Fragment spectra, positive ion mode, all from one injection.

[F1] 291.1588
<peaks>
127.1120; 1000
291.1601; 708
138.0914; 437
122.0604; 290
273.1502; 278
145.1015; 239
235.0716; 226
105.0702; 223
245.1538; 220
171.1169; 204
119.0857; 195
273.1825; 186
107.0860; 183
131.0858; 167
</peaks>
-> Composition C17H23O4+; not identified further. It comes off at 245 s.
Peaks:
  105.0702 C8H9+
  107.0860 C8H11+
  119.0857 C9H11+
  127.1120 C8H15O+
  131.0858 C10H11+
  145.1015 C11H13+
  171.1169 C13H15+
  245.1538 C16H21O2+ (loss of CH2O2)
  273.1502 C17H21O3+ (loss of H2O)
  291.1601 C17H23O4+ precursor

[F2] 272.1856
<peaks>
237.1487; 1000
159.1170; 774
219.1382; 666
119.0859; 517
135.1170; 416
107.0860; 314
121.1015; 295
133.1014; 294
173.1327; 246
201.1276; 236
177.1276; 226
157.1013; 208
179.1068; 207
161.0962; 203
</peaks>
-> C14H26NO4+; most likely C14H22O4 as [M+NH4]+. No structure assigned. It comes off at 246 s.
Peaks:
  107.0860 C8H11+
  119.0859 C9H11+
  121.1015 C9H13+
  133.1014 C10H13+
  135.1170 C10H15+
  157.1013 C12H13+
  159.1170 C12H15+
  161.0962 C11H13O+
  173.1327 C13H17+ (loss of CH9NO4)
  177.1276 C12H17O+ (loss of C2H9NO3)
  179.1068 C11H15O2+ (loss of C3H11NO2)
  201.1276 C14H17O+ (loss of H9NO3)
  219.1382 C14H19O2+ (loss of 2 H2O + NH3)
  237.1487 C14H21O3+ (loss of H2O + NH3)

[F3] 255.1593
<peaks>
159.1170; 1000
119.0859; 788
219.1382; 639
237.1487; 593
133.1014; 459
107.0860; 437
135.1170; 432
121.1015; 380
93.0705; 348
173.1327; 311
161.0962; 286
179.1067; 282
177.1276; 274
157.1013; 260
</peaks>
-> Composition C14H23O4+; not identified further. It comes off at 246 s.
Peaks:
  93.0705 C7H9+
  107.0860 C8H11+
  119.0859 C9H11+
  121.1015 C9H13+
  133.1014 C10H13+
  135.1170 C10H15+
  157.1013 C12H13+ (loss of C2H10O4)
  159.1170 C12H15+ (loss of C2H8O4)
  161.0962 C11H13O+ (loss of C3H10O3)
  173.1327 C13H17+ (loss of CH6O4)
  177.1276 C12H17O+ (loss of C2H6O3)
  179.1067 C11H15O2+ (loss of C3H8O2)
  219.1382 C14H19O2+ (loss of 2 H2O)
  237.1487 C14H21O3+ (loss of H2O)

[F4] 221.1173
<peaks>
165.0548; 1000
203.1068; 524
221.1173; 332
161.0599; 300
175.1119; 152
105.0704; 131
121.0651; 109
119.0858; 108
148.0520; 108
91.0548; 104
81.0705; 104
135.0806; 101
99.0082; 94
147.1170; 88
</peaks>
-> Composition C13H17O3+; not identified further. It comes off at 246 s.
Peaks:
  81.0705 C6H9+
  91.0548 C7H7+
  99.0082 C4H3O3+
  105.0704 C8H9+
  119.0858 C9H11+
  121.0651 C8H9O+
  135.0806 C9H11O+ (loss of C4H6O2)
  147.1170 C11H15+ (loss of C2H2O3)
  148.0520 C9H8O2+•
  161.0599 C10H9O2+ (loss of C3H8O)
  165.0548 C9H9O3+ (loss of C4H8)
  175.1119 C12H15O+ (loss of CH2O2)
  203.1068 C13H15O2+ (loss of H2O)
  221.1173 C13H17O3+ precursor

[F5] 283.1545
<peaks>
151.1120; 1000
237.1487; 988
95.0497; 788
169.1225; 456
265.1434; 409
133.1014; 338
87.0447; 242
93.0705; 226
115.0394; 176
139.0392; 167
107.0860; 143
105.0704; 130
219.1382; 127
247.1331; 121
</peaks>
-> Composition C15H23O5+; not identified further. It comes off at 246 s.
Peaks:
  87.0447 C4H7O2+
  93.0705 C7H9+
  95.0497 C6H7O+
  105.0704 C8H9+
  107.0860 C8H11+
  115.0394 C5H7O3+
  133.1014 C10H13+
  139.0392 C7H7O3+
  151.1120 C10H15O+
  169.1225 C10H17O2+
  219.1382 C14H19O2+ (loss of CH2O2 + H2O)
  237.1487 C14H21O3+ (loss of CH2O2)
  247.1331 C15H19O3+ (loss of 2 H2O)

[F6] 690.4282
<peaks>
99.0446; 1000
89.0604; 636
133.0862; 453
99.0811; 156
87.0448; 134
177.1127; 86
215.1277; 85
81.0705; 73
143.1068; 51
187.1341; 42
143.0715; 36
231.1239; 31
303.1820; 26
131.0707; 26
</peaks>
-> C31H64NO15+; most likely C31H60O15 as [M+NH4]+. No structure assigned. Likely class: Organooxygen compounds. It comes off at 247 s.
Peaks:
  81.0705 C6H9+
  87.0448 C4H7O2+
  89.0604 C4H9O2+
  99.0446 C5H7O2+
  99.0811 C6H11O+
  133.0862 C6H13O3+
  143.1068 C8H15O2+
  177.1127 C8H17O4+
  187.1341 C10H19O3+
Candidates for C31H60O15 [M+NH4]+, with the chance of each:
  C#CCOCCOCCOCCOCCOCCOCCOCCOCCOCCOCCOCCOCCOCCOCCO: 19%
  C=CC(=O)OCCOCCOCCOCCOCCOCCOCCOCCOCCOCCOCCOCCOCCOCC: 6%
  not listed: 75%

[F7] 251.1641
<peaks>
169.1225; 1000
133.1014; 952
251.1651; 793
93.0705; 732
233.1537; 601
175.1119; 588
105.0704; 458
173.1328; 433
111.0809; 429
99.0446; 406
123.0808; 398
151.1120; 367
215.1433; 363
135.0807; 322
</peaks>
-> C15H23O3+; most likely C15H22O3 as [M+H]+. No structure assigned. It comes off at 247 s.
Peaks:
  93.0705 C7H9+
  99.0446 C5H7O2+
  105.0704 C8H9+
  111.0809 C7H11O+
  123.0808 C8H11O+
  133.1014 C10H13+
  135.0807 C9H11O+
  151.1120 C10H15O+
  169.1225 C10H17O2+ (loss of C5H6O)
  173.1328 C13H17+ (loss of C2H6O3)
  175.1119 C12H15O+ (loss of C3H8O2)
  215.1433 C15H19O+ (loss of 2 H2O)
  251.1651 C15H23O3+ precursor

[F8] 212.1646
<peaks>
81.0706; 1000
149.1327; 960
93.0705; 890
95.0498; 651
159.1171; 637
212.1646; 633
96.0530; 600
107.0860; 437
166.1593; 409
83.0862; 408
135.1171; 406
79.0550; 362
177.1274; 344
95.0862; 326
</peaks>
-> Composition C12H22NO2+; not identified further. It comes off at 247 s.
Peaks:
  79.0550 C6H7+
  81.0706 C6H9+
  83.0862 C6H11+
  93.0705 C7H9+
  95.0498 C6H7O+
  95.0862 C7H11+
  107.0860 C8H11+
  135.1171 C10H15+ (loss of C2H7NO2)
  149.1327 C11H17+ (loss of CH5NO2)
  159.1171 C12H15+ (loss of 2 H2O + NH3)
  166.1593 C11H20N+ (loss of CH2O2)
  177.1274 C12H17O+ (loss of H2O + NH3)
  212.1646 C12H22NO2+ precursor

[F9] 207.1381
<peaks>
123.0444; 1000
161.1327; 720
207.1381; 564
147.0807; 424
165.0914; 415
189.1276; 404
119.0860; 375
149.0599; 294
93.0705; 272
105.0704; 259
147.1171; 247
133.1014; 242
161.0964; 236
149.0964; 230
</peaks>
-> Composition C13H19O2+; not identified further. It comes off at 251 s.
Peaks:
  93.0705 C7H9+
  105.0704 C8H9+
  119.0860 C9H11+ (loss of C4H8O2)
  123.0444 C7H7O2+ (loss of C6H12)
  133.1014 C10H13+ (loss of C3H6O2)
  147.0807 C10H11O+ (loss of C3H8O)
  147.1171 C11H15+ (loss of C2H4O2)
  149.0599 C9H9O2+ (loss of C4H10)
  149.0964 C10H13O+ (loss of C3H6O)
  161.0964 C11H13O+ (loss of C2H6O)
  161.1327 C12H17+ (loss of CH2O2)
  165.0914 C10H13O2+ (loss of C3H6)
  189.1276 C13H17O+ (loss of H2O)
  207.1381 C13H19O2+ precursor

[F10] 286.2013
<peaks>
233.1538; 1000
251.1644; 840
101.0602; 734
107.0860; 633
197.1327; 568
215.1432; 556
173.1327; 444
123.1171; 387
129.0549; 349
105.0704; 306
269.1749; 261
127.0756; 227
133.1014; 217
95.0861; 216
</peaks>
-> Composition C15H28NO4+; not identified further. It comes off at 252 s.
Peaks:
  95.0861 C7H11+
  101.0602 C5H9O2+
  105.0704 C8H9+
  107.0860 C8H11+
  123.1171 C9H15+
  127.0756 C7H11O2+
  129.0549 C6H9O3+
  133.1014 C10H13+
  173.1327 C13H17+
  197.1327 C15H17+ (loss of H11NO4)
  215.1432 C15H19O+ (loss of H9NO3)
  233.1538 C15H21O2+ (loss of 2 H2O + NH3)
  251.1644 C15H23O3+ (loss of H2O + NH3)
  269.1749 C15H25O4+ (loss of NH3)

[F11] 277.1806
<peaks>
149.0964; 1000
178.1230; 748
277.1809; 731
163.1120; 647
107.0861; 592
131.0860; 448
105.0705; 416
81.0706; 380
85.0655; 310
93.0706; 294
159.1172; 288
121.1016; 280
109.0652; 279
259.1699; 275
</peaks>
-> Composition C17H25O3+; not identified further. It comes off at 253 s.
Peaks:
  81.0706 C6H9+
  85.0655 C5H9O+
  93.0706 C7H9+
  105.0705 C8H9+
  107.0861 C8H11+
  109.0652 C7H9O+
  121.1016 C9H13+
  131.0860 C10H11+
  149.0964 C10H13O+
  159.1172 C12H15+
  163.1120 C11H15O+
  259.1699 C17H23O2+ (loss of H2O)
  277.1809 C17H25O3+ precursor

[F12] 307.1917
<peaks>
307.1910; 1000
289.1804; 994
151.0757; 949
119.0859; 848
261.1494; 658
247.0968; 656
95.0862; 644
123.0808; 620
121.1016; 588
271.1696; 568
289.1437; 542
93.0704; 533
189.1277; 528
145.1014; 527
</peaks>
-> Ion formula probably C18H27O4+. It comes off at 254 s.
Peaks:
  93.0704 C7H9+
  95.0862 C7H11+
  119.0859 C9H11+
  121.1016 C9H13+
  123.0808 C8H11O+
  145.1014 C11H13+
  151.0757 C9H11O2+
  189.1277 C13H17O+
  261.1494 C16H21O3+ (loss of C2H6O)
  271.1696 C18H23O2+ (loss of 2 H2O)
  289.1804 C18H25O3+ (loss of H2O)
  307.1910 C18H27O4+ precursor

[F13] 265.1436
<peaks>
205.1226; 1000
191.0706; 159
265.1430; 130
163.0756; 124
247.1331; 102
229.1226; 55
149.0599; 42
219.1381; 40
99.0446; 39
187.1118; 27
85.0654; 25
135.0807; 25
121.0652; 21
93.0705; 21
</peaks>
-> Composition C15H21O4+; not identified further. It comes off at 254 s.
Peaks:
  149.0599 C9H9O2+
  163.0756 C10H11O2+
  191.0706 C11H11O3+ (loss of C4H10O)
  205.1226 C13H17O2+ (loss of C2H4O2)
  229.1226 C15H17O2+ (loss of 2 H2O)
  247.1331 C15H19O3+ (loss of H2O)
  265.1430 C15H21O4+ precursor

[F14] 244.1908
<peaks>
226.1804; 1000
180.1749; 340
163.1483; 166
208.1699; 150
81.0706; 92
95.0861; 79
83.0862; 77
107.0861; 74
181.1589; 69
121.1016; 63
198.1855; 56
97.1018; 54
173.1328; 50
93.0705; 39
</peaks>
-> C13H26NO3+; most likely C13H25NO3 as [M+H]+. No structure assigned. Likely class: Fatty Acyls. It comes off at 261 s.
Peaks:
  81.0706 C6H9+
  83.0862 C6H11+
  95.0861 C7H11+
  97.1018 C7H13+
  107.0861 C8H11+
  121.1016 C9H13+
  163.1483 C12H19+ (loss of CH7NO3)
  173.1328 C13H17+ (loss of H9NO3)
  180.1749 C12H22N+ (loss of CH2O2 + H2O)
  181.1589 C12H21O+ (loss of CH5NO2)
  198.1855 C12H24NO+ (loss of CH2O2)
  208.1699 C13H22NO+ (loss of 2 H2O)
  226.1804 C13H24NO2+ (loss of H2O)
Candidates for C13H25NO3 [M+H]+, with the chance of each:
  13-amino-13-oxotridecanoic acid, NC(=O)CCCCCCCCCCCC(=O)O (in silico): 21%
  not listed: 79%

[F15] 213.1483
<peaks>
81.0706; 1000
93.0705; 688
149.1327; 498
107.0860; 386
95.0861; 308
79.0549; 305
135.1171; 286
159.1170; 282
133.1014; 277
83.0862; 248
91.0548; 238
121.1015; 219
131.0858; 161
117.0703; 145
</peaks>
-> Composition C12H21O3+; not identified further. It comes off at 262 s.
Peaks:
  79.0549 C6H7+
  81.0706 C6H9+
  83.0862 C6H11+
  91.0548 C7H7+
  93.0705 C7H9+
  95.0861 C7H11+
  107.0860 C8H11+
  117.0703 C9H9+ (loss of C3H12O3)
  121.1015 C9H13+ (loss of C3H8O3)
  131.0858 C10H11+ (loss of C2H10O3)
  133.1014 C10H13+ (loss of C2H8O3)
  135.1171 C10H15+ (loss of C2H6O3)
  149.1327 C11H17+ (loss of CH2O2 + H2O)
  159.1170 C12H15+ (loss of 3 H2O)

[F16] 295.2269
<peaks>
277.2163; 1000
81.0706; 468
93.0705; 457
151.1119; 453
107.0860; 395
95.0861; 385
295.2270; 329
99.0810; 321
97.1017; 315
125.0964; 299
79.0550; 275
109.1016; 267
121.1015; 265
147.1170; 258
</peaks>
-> Composition C18H31O3+; not identified further. It comes off at 262 s.
Peaks:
  79.0550 C6H7+
  81.0706 C6H9+
  93.0705 C7H9+
  95.0861 C7H11+
  97.1017 C7H13+
  99.0810 C6H11O+
  107.0860 C8H11+
  109.1016 C8H13+
  121.1015 C9H13+
  125.0964 C8H13O+
  147.1170 C11H15+
  151.1119 C10H15O+
  277.2163 C18H29O2+ (loss of H2O)
  295.2270 C18H31O3+ precursor

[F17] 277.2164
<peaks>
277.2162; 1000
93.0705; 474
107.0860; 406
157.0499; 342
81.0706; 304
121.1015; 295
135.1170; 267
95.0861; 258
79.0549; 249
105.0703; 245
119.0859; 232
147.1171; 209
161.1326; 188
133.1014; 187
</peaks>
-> Composition C18H29O2+; not identified further. Co-elutes with F16, which gives this ion as a fragment: possibly formed in the source. It comes off at 263 s.
Peaks:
  79.0549 C6H7+
  81.0706 C6H9+
  93.0705 C7H9+
  95.0861 C7H11+
  105.0703 C8H9+
  107.0860 C8H11+
  119.0859 C9H11+
  121.1015 C9H13+
  133.1014 C10H13+
  135.1170 C10H15+
  147.1171 C11H15+
  161.1326 C12H17+
  277.2162 C18H29O2+ precursor

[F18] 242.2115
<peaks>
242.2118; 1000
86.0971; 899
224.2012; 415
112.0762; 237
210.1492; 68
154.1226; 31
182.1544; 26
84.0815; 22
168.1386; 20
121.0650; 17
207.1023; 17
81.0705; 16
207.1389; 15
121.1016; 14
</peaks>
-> C14H28NO2+; most likely C14H27NO2 as [M+H]+. No structure assigned. It comes off at 264 s.
Peaks:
  86.0971 C5H12N+
  112.0762 C6H10NO+
  224.2012 C14H26NO+ (loss of H2O)
  242.2118 C14H28NO2+ precursor

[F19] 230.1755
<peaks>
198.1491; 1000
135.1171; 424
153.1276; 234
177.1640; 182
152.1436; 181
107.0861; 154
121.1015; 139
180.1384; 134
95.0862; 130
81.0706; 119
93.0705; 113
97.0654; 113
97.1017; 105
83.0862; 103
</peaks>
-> C12H24NO3+; most likely C12H23NO3 as [M+H]+. No structure assigned. Likely class: Fatty Acyls. It comes off at 264 s.
Peaks:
  81.0706 C6H9+
  83.0862 C6H11+
  93.0705 C7H9+
  95.0862 C7H11+
  97.0654 C6H9O+
  97.1017 C7H13+
  107.0861 C8H11+
  121.1015 C9H13+
  135.1171 C10H15+ (loss of C2H9NO3)
  152.1436 C10H18N+ (loss of C2H6O3)
  153.1276 C10H17O+ (loss of C2H7NO2)
  180.1384 C11H18NO+ (loss of CH6O2)
  198.1491 C11H20NO2+ (loss of CH4O)

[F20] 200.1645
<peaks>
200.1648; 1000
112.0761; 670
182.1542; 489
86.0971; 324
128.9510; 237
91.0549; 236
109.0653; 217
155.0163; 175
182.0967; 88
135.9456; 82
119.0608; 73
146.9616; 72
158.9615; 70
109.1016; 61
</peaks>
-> Composition C11H22NO2+; not identified further. It comes off at 265 s.
Peaks:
  86.0971 C5H12N+
  91.0549 C7H7+
  109.0653 C7H9O+ (loss of C4H13NO)
  109.1016 C8H13+ (loss of C3H9NO2)
  112.0761 C6H10NO+ (loss of C5H12O)
  182.1542 C11H20NO+ (loss of H2O)
  200.1648 C11H22NO2+ precursor

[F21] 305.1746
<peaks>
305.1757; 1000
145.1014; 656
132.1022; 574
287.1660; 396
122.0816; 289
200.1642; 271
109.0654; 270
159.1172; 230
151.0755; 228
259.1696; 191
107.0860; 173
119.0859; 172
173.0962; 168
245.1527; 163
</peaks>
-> Composition C18H25O4+; not identified further. It comes off at 265 s.
Peaks:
  107.0860 C8H11+
  109.0654 C7H9O+
  119.0859 C9H11+
  145.1014 C11H13+
  151.0755 C9H11O2+
  159.1172 C12H15+
  173.0962 C12H13O+
  259.1696 C17H23O2+ (loss of CH2O2)
  287.1660 C18H23O3+ (loss of H2O)
  305.1757 C18H25O4+ precursor

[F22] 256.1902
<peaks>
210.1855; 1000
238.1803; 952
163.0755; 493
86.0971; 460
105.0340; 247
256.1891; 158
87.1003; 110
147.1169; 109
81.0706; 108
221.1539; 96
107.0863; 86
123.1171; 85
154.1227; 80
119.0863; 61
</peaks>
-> Ion formula probably C14H26NO3+. It comes off at 266 s.
Peaks:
  81.0706 C6H9+
  86.0971 C5H12N+
  105.0340 C7H5O+
  107.0863 C8H11+
  119.0863 C9H11+
  123.1171 C9H15+
  147.1169 C11H15+
  154.1227 C9H16NO+
  210.1855 C13H24NO+ (loss of CH2O2)
  221.1539 C14H21O2+ (loss of H2O + NH3)
  238.1803 C14H24NO2+ (loss of H2O)
  256.1891 C14H26NO3+ precursor

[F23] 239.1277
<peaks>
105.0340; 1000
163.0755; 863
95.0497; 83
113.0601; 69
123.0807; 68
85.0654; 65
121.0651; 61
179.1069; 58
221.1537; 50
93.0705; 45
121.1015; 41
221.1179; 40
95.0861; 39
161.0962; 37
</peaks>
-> C13H19O4+; most likely C13H18O4 as [M+H]+. No structure assigned. Likely class: Benzene and substituted derivatives. It comes off at 268 s.
Peaks:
  85.0654 C5H9O+
  93.0705 C7H9+
  95.0497 C6H7O+
  105.0340 C7H5O+
  113.0601 C6H9O2+
  121.0651 C8H9O+
  121.1015 C9H13+
  123.0807 C8H11O+
  163.0755 C10H11O2+ (loss of C3H8O2)
  179.1069 C11H15O2+ (loss of C2H4O2)
  221.1179 C13H17O3+ (loss of H2O)

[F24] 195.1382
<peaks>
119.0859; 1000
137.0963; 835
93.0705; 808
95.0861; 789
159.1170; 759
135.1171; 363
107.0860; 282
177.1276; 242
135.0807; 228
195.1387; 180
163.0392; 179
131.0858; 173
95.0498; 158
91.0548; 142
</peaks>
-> Composition C12H19O2+; not identified further. It comes off at 269 s.
Peaks:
  91.0548 C7H7+
  93.0705 C7H9+
  95.0498 C6H7O+
  95.0861 C7H11+
  107.0860 C8H11+ (loss of C4H8O2)
  119.0859 C9H11+ (loss of C3H8O2)
  131.0858 C10H11+ (loss of C2H8O2)
  135.0807 C9H11O+ (loss of C3H8O)
  135.1171 C10H15+ (loss of C2H4O2)
  137.0963 C9H13O+ (loss of C3H6O)
  159.1170 C12H15+ (loss of 2 H2O)
  177.1276 C12H17O+ (loss of H2O)
  195.1387 C12H19O2+ precursor

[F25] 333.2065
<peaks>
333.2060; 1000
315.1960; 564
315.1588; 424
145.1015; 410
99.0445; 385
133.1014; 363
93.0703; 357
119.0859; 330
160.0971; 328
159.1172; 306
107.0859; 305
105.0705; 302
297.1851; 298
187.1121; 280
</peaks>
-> Composition C20H29O4+; not identified further. It comes off at 269 s.
Peaks:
  93.0703 C7H9+
  99.0445 C5H7O2+
  105.0705 C8H9+
  107.0859 C8H11+
  119.0859 C9H11+
  133.1014 C10H13+
  145.1015 C11H13+
  159.1172 C12H15+
  187.1121 C13H15O+
  297.1851 C20H25O2+ (loss of 2 H2O)
  315.1960 C20H27O3+ (loss of H2O)
  333.2060 C20H29O4+ precursor

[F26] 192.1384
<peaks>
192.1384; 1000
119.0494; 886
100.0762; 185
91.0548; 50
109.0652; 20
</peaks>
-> DEET, CCN(CC)C(=O)c1cccc(C)c1; C12H17NO, [M+H]+. No standard was run. Likely class: Benzene and substituted derivatives. It comes off at 270 s.
Peaks:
  91.0548 C7H7+
  100.0762 C5H10NO+ (loss of C7H8)
  119.0494 C8H7O+ (loss of C4H11N)
  192.1384 C12H18NO+ precursor
Candidates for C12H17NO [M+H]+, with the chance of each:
  DEET, CCN(CC)C(=O)c1cccc(C)c1: 94%
  not listed: 6%

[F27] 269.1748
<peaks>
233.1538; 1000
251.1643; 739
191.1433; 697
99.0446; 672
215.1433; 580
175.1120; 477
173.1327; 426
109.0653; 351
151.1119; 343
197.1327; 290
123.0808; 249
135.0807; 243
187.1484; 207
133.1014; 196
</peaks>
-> Composition C15H25O4+; not identified further. It comes off at 271 s.
Peaks:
  99.0446 C5H7O2+
  109.0653 C7H9O+
  123.0808 C8H11O+
  133.1014 C10H13+
  135.0807 C9H11O+
  151.1119 C10H15O+
  173.1327 C13H17+ (loss of C2H8O4)
  175.1120 C12H15O+ (loss of C3H10O3)
  187.1484 C14H19+ (loss of CH6O4)
  191.1433 C13H19O+ (loss of C2H6O3)
  197.1327 C15H17+ (loss of H8O4)
  215.1433 C15H19O+ (loss of 3 H2O)
  233.1538 C15H21O2+ (loss of 2 H2O)
  251.1643 C15H23O3+ (loss of H2O)

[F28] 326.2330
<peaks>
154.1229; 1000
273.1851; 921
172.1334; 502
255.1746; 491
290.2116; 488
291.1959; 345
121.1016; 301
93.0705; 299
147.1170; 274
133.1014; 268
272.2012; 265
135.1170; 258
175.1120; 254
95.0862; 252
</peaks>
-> Composition C18H32NO4+; not identified further. It comes off at 271 s.
Peaks:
  93.0705 C7H9+
  95.0862 C7H11+
  121.1016 C9H13+
  133.1014 C10H13+
  135.1170 C10H15+
  147.1170 C11H15+
  154.1229 C9H16NO+
  172.1334 C9H18NO2+
  175.1120 C12H15O+
  255.1746 C18H23O+ (loss of H9NO3)
  272.2012 C18H26NO+ (loss of 3 H2O)
  273.1851 C18H25O2+ (loss of 2 H2O + NH3)
  290.2116 C18H28NO2+ (loss of 2 H2O)
  291.1959 C18H27O3+ (loss of H2O + NH3)

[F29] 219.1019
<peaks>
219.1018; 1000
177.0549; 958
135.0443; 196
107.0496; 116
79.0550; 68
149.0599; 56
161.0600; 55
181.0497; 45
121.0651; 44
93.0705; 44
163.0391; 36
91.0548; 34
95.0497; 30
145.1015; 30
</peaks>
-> Composition C13H15O3+; not identified further. It comes off at 272 s.
Peaks:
  79.0550 C6H7+
  93.0705 C7H9+
  107.0496 C7H7O+
  121.0651 C8H9O+ (loss of C5H6O2)
  135.0443 C8H7O2+ (loss of C5H8O)
  149.0599 C9H9O2+ (loss of C4H6O)
  161.0600 C10H9O2+ (loss of C3H6O)
  177.0549 C10H9O3+ (loss of C3H6)
  219.1018 C13H15O3+ precursor

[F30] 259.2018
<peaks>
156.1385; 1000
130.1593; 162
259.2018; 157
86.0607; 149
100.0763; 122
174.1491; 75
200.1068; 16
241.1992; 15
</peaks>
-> C13H27N2O3+; most likely C13H26N2O3 as [M+H]+. No structure assigned. Likely class: Carboxylic acids and derivatives. It comes off at 273 s.
Peaks:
  86.0607 C4H8NO+
  100.0763 C5H10NO+
  130.1593 C8H20N+
  156.1385 C9H18NO+
  174.1491 C9H20NO2+ (loss of C4H7NO)
  259.2018 C13H27N2O3+ precursor

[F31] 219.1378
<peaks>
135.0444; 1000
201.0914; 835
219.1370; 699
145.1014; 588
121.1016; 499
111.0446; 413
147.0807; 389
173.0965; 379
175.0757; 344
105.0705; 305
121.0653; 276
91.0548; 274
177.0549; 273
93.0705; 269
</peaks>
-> Composition C14H19O2+; not identified further. It comes off at 276 s.
Peaks:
  91.0548 C7H7+
  93.0705 C7H9+
  105.0705 C8H9+
  111.0446 C6H7O2+
  121.0653 C8H9O+ (loss of C6H10O)
  121.1016 C9H13+ (loss of C5H6O2)
  135.0444 C8H7O2+ (loss of C6H12)
  145.1014 C11H13+ (loss of C3H6O2)
  147.0807 C10H11O+ (loss of C4H8O)
  173.0965 C12H13O+ (loss of C2H6O)
  175.0757 C11H11O2+ (loss of C3H8)
  219.1370 C14H19O2+ precursor

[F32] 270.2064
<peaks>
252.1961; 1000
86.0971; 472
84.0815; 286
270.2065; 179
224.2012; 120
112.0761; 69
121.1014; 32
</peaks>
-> C15H28NO3+; most likely C15H27NO3 as [M+H]+. No structure assigned. Likely class: Fatty Acyls. It comes off at 276 s.
Peaks:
  84.0815 C5H10N+
  86.0971 C5H12N+
  112.0761 C6H10NO+
  224.2012 C14H26NO+ (loss of CH2O2)
  252.1961 C15H26NO2+ (loss of H2O)
  270.2065 C15H28NO3+ precursor
Candidates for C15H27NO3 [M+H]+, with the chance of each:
  10-oxo-10-piperidin-1-yldecanoic acid, O=C(O)CCCCCCCCC(=O)N1CCCCC1 (in silico): 21%
  not listed: 79%

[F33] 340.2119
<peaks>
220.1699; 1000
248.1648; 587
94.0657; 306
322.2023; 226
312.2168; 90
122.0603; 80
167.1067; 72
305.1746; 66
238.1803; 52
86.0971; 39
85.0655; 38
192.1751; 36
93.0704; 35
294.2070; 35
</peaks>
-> Composition C18H30NO5+; not identified further. It comes off at 277 s.
Peaks:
  94.0657 C6H8N+
  122.0603 C7H8NO+
  167.1067 C10H15O2+
  220.1699 C14H22NO+
  238.1803 C14H24NO2+
  248.1648 C15H22NO2+ (loss of C3H8O3)
  322.2023 C18H28NO4+ (loss of H2O)

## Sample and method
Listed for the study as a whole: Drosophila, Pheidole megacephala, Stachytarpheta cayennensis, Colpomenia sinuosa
Acquired on: Q Exactive
Material: seawater dissolved organic matter
Latitude and longitude as deposited: 21.64 N, 158.07 W
Method: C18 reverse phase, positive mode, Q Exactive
Extract: methanol (100%)
Study: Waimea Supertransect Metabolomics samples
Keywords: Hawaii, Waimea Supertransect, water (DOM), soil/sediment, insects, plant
